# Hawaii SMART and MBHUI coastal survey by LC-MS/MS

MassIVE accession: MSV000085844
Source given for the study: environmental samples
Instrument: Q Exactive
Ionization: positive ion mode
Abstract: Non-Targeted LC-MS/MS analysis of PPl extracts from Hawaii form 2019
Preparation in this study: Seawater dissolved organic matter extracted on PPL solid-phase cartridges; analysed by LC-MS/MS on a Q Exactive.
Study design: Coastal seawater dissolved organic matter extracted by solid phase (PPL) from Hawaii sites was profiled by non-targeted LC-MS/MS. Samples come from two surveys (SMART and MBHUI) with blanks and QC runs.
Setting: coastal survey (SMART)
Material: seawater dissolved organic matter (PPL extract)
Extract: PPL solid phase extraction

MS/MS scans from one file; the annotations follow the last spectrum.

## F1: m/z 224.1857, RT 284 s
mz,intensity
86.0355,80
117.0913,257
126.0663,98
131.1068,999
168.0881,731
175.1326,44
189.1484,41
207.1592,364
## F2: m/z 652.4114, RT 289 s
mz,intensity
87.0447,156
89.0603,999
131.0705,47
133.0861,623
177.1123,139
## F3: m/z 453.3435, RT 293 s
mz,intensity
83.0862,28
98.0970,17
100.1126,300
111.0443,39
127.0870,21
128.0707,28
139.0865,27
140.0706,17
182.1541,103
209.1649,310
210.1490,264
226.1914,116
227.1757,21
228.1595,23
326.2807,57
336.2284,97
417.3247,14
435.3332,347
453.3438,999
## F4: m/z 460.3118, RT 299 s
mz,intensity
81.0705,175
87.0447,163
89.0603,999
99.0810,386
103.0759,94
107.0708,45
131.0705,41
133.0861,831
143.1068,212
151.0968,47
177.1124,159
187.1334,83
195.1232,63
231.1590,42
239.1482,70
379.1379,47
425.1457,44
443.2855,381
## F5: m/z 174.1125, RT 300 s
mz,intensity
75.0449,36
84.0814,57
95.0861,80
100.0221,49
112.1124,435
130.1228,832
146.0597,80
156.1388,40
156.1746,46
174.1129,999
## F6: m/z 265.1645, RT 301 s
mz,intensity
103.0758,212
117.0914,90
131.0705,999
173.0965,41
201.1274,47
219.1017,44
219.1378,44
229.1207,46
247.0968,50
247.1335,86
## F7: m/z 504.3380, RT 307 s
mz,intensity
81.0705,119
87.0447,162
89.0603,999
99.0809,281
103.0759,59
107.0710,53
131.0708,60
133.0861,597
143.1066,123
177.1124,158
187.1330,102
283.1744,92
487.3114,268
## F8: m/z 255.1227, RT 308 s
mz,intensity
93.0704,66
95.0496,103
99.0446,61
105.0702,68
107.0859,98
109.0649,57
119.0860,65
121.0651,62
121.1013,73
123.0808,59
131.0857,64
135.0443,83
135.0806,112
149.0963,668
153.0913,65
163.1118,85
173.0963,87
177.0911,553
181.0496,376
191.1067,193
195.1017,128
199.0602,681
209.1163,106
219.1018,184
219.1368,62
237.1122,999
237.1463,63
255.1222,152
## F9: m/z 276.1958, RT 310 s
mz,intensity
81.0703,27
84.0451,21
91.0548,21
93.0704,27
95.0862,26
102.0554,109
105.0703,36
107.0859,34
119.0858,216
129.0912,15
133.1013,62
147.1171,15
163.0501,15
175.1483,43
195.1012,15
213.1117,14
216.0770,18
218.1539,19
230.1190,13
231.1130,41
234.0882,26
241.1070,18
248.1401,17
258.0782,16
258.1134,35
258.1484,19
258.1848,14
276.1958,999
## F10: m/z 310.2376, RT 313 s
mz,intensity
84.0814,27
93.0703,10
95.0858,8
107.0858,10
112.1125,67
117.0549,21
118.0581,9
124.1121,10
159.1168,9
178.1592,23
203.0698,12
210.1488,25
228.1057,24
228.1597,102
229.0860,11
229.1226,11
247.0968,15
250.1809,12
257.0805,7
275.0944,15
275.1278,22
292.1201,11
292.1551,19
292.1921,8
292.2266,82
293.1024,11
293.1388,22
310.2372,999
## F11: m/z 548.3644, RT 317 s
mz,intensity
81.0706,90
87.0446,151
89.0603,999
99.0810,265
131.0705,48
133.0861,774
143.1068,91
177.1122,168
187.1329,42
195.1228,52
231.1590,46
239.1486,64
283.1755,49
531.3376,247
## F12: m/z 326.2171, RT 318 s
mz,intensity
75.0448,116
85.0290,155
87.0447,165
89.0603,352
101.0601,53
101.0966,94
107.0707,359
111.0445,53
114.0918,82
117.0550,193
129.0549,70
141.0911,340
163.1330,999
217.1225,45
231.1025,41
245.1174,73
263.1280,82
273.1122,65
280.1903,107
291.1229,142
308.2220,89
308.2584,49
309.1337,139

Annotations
F1 (224.1857): Likely formula C10H22O4 ([M+NH4]+, ion C10H26NO4+). Class: Organooxygen compounds.
Fragment ions: 117.0913 C6H13O2+ (loss of C4H13NO2); 131.1068 C7H15O2+ (loss of C3H11NO2); 175.1326 C9H19O3+ (loss of CH7NO); 189.1484 C10H21O3+ (loss of H2O + NH3); 207.1592 C10H23O4+ (loss of NH3)
Candidates for C10H22O4 [M+NH4]+, with the chance of each: 3-[3-(3-methoxypropoxy)propoxy]propan-1-ol, COCCCOCCCOCCCO: 9%; COCC(C)OCC(C)OCC(C)O: 4%; something else: 87%
F2 (652.4114): Formula C28H58O15, ion [M+NH4]+. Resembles HO-PEG14-OH (OCCOCCOCCOCCOCCOCCOCCOCCOCCOCCOCCOCCOCCOCCO) but not peak for peak; possibly an isomer.
Fragment ions: 87.0447 C4H7O2+; 89.0603 C4H9O2+; 131.0705 C6H11O3+; 133.0861 C6H13O3+; 177.1123 C8H17O4+
F3 (453.3435): The ion is C24H45N4O4+. Class: Lactams.
Fragment ions: 83.0862 C6H11+; 98.0970 C6H12N+; 100.1126 C6H14N+; 111.0443 C6H7O2+; 127.0870 C6H11N2O+; 128.0707 C6H10NO2+; 139.0865 C7H11N2O+; 140.0706 C7H10NO2+; 182.1541 C11H20NO+; 209.1649 C12H21N2O+; 210.1490 C12H20NO2+; 226.1914 C12H24N3O+; 227.1757 C12H23N2O2+; 228.1595 C12H22NO3+; 326.2807 C18H36N3O2+ (loss of C6H9NO2); 336.2284 C18H30N3O3+ (loss of C6H15NO); 417.3247 C24H41N4O2+ (loss of 2 H2O); 435.3332 C24H43N4O3+ (loss of H2O); 453.3438 C24H45N4O4+ (precursor)
F4 (460.3118): Likely formula C20H42O10 ([M+NH4]+, ion C20H46NO10+). Class: Organooxygen compounds.
Fragment ions: 81.0705 C6H9+; 87.0447 C4H7O2+; 89.0603 C4H9O2+; 99.0810 C6H11O+; 103.0759 C5H11O2+; 107.0708 C4H11O3+; 131.0705 C6H11O3+; 133.0861 C6H13O3+; 143.1068 C8H15O2+; 151.0968 C6H15O4+; 177.1124 C8H17O4+; 187.1334 C10H19O3+; 195.1232 C8H19O5+; 231.1590 C12H23O4+; 443.2855 C20H43O10+ (loss of NH3)
F5 (174.1125): The ion is C8H16NO3+. May be an in-source fragment.
Fragment ions: 75.0449 C3H7O2+ (loss of C5H9NO); 84.0814 C5H10N+ (loss of C3H6O3); 95.0861 C7H11+ (loss of CH5NO3); 112.1124 C7H14N+ (loss of CH2O3); 130.1228 C7H16NO+ (loss of CO2); 174.1129 C8H16NO3+ (precursor)
F6 (265.1645): Likely formula C12H24O6 ([M+H]+, ion C12H25O6+).
Fragment ions: 103.0758 C5H11O2+ (loss of C7H14O4); 117.0914 C6H13O2+ (loss of C6H12O4); 131.0705 C6H11O3+ (loss of C6H14O3)
Candidates for C12H24O6 [M+H]+, with the chance of each: CC(O)COC(C)COC(C)COC(C)C(=O)O (in silico): 15%; 2-[2-(2-hydroxypropoxy)propoxy]propyl 2-hydroxypropanoate, CC(O)COC(C)COC(C)COC(=O)C(C)O: 5%; 18-Crown-6, C1COCCOCCOCCOCCOCCO1: 3%; something else: 77%
F7 (504.3380): Likely formula C22H46O11 ([M+NH4]+, ion C22H50NO11+). Class: Organooxygen compounds.
Fragment ions: 81.0705 C6H9+; 87.0447 C4H7O2+; 89.0603 C4H9O2+; 99.0809 C6H11O+; 103.0759 C5H11O2+; 107.0710 C4H11O3+; 131.0708 C6H11O3+; 133.0861 C6H13O3+; 143.1066 C8H15O2+; 177.1124 C8H17O4+; 187.1330 C10H19O3+; 487.3114 C22H47O11+ (loss of NH3)
F8 (255.1227): Likely formula C13H18O5 ([M+H]+, ion C13H19O5+).
Fragment ions: 93.0704 C7H9+ (loss of C6H10O5); 95.0496 C6H7O+ (loss of C7H12O4); 99.0446 C5H7O2+ (loss of C8H12O3); 105.0702 C8H9+ (loss of C5H10O5); 107.0859 C8H11+ (loss of C5H8O5); 109.0649 C7H9O+ (loss of C6H10O4); 119.0860 C9H11+ (loss of C4H8O5); 121.0651 C8H9O+ (loss of C5H10O4); 121.1013 C9H13+ (loss of C4H6O5); 123.0808 C8H11O+ (loss of C5H8O4); 131.0857 C10H11+ (loss of C3H8O5); 135.0443 C8H7O2+ (loss of C5H12O3); 135.0806 C9H11O+ (loss of C4H8O4); 149.0963 C10H13O+ (loss of C3H6O4); 153.0913 C9H13O2+ (loss of C4H6O3); 163.1118 C11H15O+ (loss of C2H4O4); 173.0963 C12H13O+ (loss of CH6O4); 177.0911 C11H13O2+ (loss of C2H6O3); 181.0496 C9H9O4+ (loss of C4H10O); 191.1067 C12H15O2+ (loss of CH2O2 + H2O); 195.1017 C11H15O3+ (loss of C2H4O2); 199.0602 C9H11O5+ (loss of C4H8); 219.1018 C13H15O3+ (loss of 2 H2O); 237.1122 C13H17O4+ (loss of H2O); 255.1222 C13H19O5+ (precursor)
F9 (276.1958): The ion is C17H26NO2+.
Fragment ions: 81.0703 C6H9+ (loss of C11H17NO2); 84.0451 C4H6NO+ (loss of C13H20O); 91.0548 C7H7+ (loss of C10H19NO2); 93.0704 C7H9+ (loss of C10H17NO2); 95.0862 C7H11+ (loss of C10H15NO2); 102.0554 C4H8NO2+ (loss of C13H18); 105.0703 C8H9+ (loss of C9H17NO2); 107.0859 C8H11+ (loss of C9H15NO2); 119.0858 C9H11+ (loss of C8H15NO2); 129.0912 C7H13O2+ (loss of C10H13N); 133.1013 C10H13+ (loss of C7H13NO2); 147.1171 C11H15+ (loss of C6H11NO2); 175.1483 C13H19+ (loss of C4H7NO2); 218.1539 C14H20NO+ (loss of C3H6O); 276.1958 C17H26NO2+ (precursor)
F10 (310.2376): The ion is C18H32NO3+.
Fragment ions: 84.0814 C5H10N+; 93.0703 C7H9+; 95.0858 C7H11+; 107.0858 C8H11+; 112.1125 C7H14N+ (loss of C11H18O3); 117.0549 C5H9O3+ (loss of C13H23N); 124.1121 C8H14N+ (loss of C10H18O3); 159.1168 C12H15+ (loss of C6H17NO3); 178.1592 C12H20N+ (loss of C6H12O3); 210.1488 C12H20NO2+ (loss of C6H12O); 228.1597 C12H22NO3+ (loss of C6H10); 250.1809 C15H24NO2+ (loss of C3H8O); 310.2372 C18H32NO3+ (precursor)
F11 (548.3644): Likely formula C24H50O12 ([M+NH4]+, ion C24H54NO12+). Class: Organooxygen compounds.
Fragment ions: 81.0706 C6H9+; 87.0446 C4H7O2+; 89.0603 C4H9O2+; 99.0810 C6H11O+; 131.0705 C6H11O3+; 133.0861 C6H13O3+; 143.1068 C8H15O2+; 177.1122 C8H17O4+; 187.1329 C10H19O3+; 195.1228 C8H19O5+; 231.1590 C12H23O4+; 239.1486 C10H23O6+; 283.1755 C12H27O7+; 531.3376 C24H51O12+ (loss of NH3)
F12 (326.2171): Likely formula C14H28O7 ([M+NH4]+, ion C14H32NO7+). Class: Organooxygen compounds.
Fragment ions: 75.0448 C3H7O2+; 85.0290 C4H5O2+; 87.0447 C4H7O2+; 89.0603 C4H9O2+; 101.0601 C5H9O2+; 101.0966 C6H13O+; 107.0707 C4H11O3+; 111.0445 C6H7O2+; 117.0550 C5H9O3+; 129.0549 C6H9O3+ (loss of C8H23NO4); 141.0911 C8H13O2+ (loss of C6H19NO5); 163.1330 C8H19O3+ (loss of C6H13NO4)
Candidates for C14H28O7 [M+NH4]+, with the chance of each: CCCCOCCOCCOC1OC(C)C(O)C(O)C1O (in silico): 14%; CC(C)COCCOCCOC1OC(C)C(O)C(O)C1O: 5%; something else: 81%
